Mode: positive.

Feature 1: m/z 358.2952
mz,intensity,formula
57.0705,9,C4H9+
67.0549,10,C5H7+
69.0705,8,C5H9+
71.0862,14,C5H11+
72.0450,52,C3H6NO+
74.0970,48,C4H12N+
79.0548,6,C6H7+
81.0704,13,C6H9+
85.1017,9,C6H13+
88.0220,6,
93.0704,13,C7H9+
95.0860,25,C7H11+
99.0809,12,C6H11O+
107.0860,9,C8H11+
113.0964,13,C7H13O+
114.0917,14,C6H12NO+
119.0860,7,C9H11+
121.1014,13,C9H13+
123.1172,6,C9H15+
128.1072,10,C7H14NO+
133.1010,7,C10H13+
135.1171,6,C10H15+
147.1167,8,C11H15+
151.1118,6,C10H15O+
184.1696,29,C11H22NO+
210.1852,100,C13H24NO+
212.1645,10,C12H22NO2+
214.1801,6,C12H24NO2+
217.1955,9,
224.2009,17,C14H26NO+
230.1758,6,C12H24NO3+
259.2050,8,
277.2161,18,C18H29O2+ loss of C2H11NO2
304.2631,14,
322.2740,69,C20H36NO2+ loss of 2 H2O
340.2839,10,
-> The ion is C20H40NO4+. Elutes at 8.6 min.

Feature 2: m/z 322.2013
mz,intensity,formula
57.0705,19,C4H9+
67.0548,21,C5H7+
69.0704,29,C5H9+
71.0862,29,C5H11+
72.0450,63,C3H6NO+
74.0969,17,C4H12N+
79.0548,13,C6H7+
81.0706,19,C6H9+
84.0814,30,C5H10N+
85.1018,14,C6H13+
93.0704,17,C7H9+
95.0500,10,C6H7O+
95.0859,23,C7H11+
99.0809,17,C6H11O+
107.0857,20,C8H11+
109.1014,13,C8H13+
112.0760,98,C6H10NO+
113.0965,12,C7H13O+
119.0858,12,C9H11+
121.1015,14,C9H13+
131.0858,10,C10H11+
134.0602,18,C8H8NO+
135.1171,12,C10H15+
145.1011,14,C11H13+
151.1121,17,C10H15O+
161.1329,12,C12H17+
163.1121,19,C11H15O+
165.1273,22,C11H17O+
167.9940,13,
170.1542,10,C10H20NO+
210.1854,19,C13H24NO+
224.2011,20,C14H26NO+ loss of C4H2O3
259.2064,12,
276.1970,19,C17H26NO2+ loss of CH2O2
277.2164,46,
304.1908,100,C18H26NO3+ loss of H2O
-> The ion is C18H28NO4+. Elutes at 8.6 min.

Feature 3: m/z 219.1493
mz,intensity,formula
69.0705,19,C5H9+
106.0654,15,C7H8N+
112.0759,77,C6H10NO+
134.0601,100,C8H8NO+ loss of C5H11N
219.1500,14,C13H19N2O+ (precursor)
-> Ion C13H19N2O+, likely [M+H]+ of C13H18N2O; structure open. Elutes at 8.6 min.
Structure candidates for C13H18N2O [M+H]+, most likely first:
  N-methyl-N-phenylpiperidine-1-carboxamide, CN(C(=O)N1CCCCC1)c1ccccc1 0.16
  something else 0.84

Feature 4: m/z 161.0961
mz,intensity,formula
78.9310,2,
78.9502,3,
91.0547,22,C7H7+ loss of C4H6O
93.0699,2,C7H9+ loss of C4H4O
105.0703,23,C8H9+ loss of C3H4O
114.9711,4,
119.0858,37,C9H11+ loss of C2H2O
119.9571,3,
131.0857,2,C10H11+ loss of CH2O
133.0648,13,C9H9O+ loss of C2H4
133.1014,22,C10H13+ loss of CO
137.9870,10,
143.0854,3,C11H11+ loss of H2O
146.0726,7,C10H10O+•
161.0961,100,C11H13O+ (precursor)
-> The ion is C11H13O+. Elutes at 8.6 min.

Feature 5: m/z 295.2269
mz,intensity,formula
55.0549,44,C4H7+
57.0706,54,C4H9+
67.0549,100,C5H7+
69.0704,63,C5H9+
71.0862,94,C5H11+
72.0449,36,
79.0547,49,C6H7+
81.0704,91,C6H9+
83.0861,45,C6H11+
85.0653,27,C5H9O+
91.0549,24,C7H7+
93.0703,74,C7H9+
95.0495,20,C6H7O+
95.0860,93,C7H11+
97.0652,37,C6H9O+
97.1016,48,C7H13+
99.0809,71,C6H11O+
105.0703,27,C8H9+
107.0858,61,C8H11+
109.1015,58,C8H13+
112.0762,24,
119.0857,28,C9H11+
121.1016,53,C9H13+
123.0808,21,C8H11O+
125.0964,33,C8H13O+
133.1013,28,C10H13+
134.0601,66,
135.1174,33,C10H15+
147.1171,20,C11H15+
149.0598,97,C9H9O2+
149.1322,20,C11H17+
151.1120,21,C10H15O+
163.1119,27,C11H15O+
217.1225,30,
277.2158,75,
295.2259,42,C18H31O3+ (precursor)
-> The ion is C18H31O3+. Elutes at 8.6 min.

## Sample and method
Instrument: Q Exactive HF
Preparation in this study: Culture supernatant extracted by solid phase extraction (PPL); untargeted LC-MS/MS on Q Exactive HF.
Run details: material: culture supernatant; extract: solid phase extraction (PPL)
Dataset: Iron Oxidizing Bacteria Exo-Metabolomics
